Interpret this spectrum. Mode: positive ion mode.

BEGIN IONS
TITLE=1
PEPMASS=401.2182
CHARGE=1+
79.0556 116
83.0861 999 C6H11+
93.0713 142
97.1016 699 C7H13+
99.0444 118 C5H7O2+
107.0858 205 C8H11+
111.0807 500 C7H11O+
125.0962 876
157.0859 224 C8H13O3+
167.0702 305 C9H11O3+
171.1017 121 C9H15O3+
175.0964 660 C8H15O4+
189.1120 587 C9H17O4+
213.1118 281 C11H17O4+ loss of C9H16O4
227.1273 357 C12H19O4+ loss of C8H14O4
315.0857 143
330.1093 214
401.2169 817 C20H33O8+ (precursor)
END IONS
Composition C20H33O8+; not identified further. Possibly formed in the source. Retention time: 3.8 min.

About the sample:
Listed for the study as a whole: Homo sapiens, environmental samples
Instrument: Orbitrap (Q-Exactive)
Preparation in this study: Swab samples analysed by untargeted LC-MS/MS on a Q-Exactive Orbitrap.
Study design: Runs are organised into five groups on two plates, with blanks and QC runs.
Material: swab
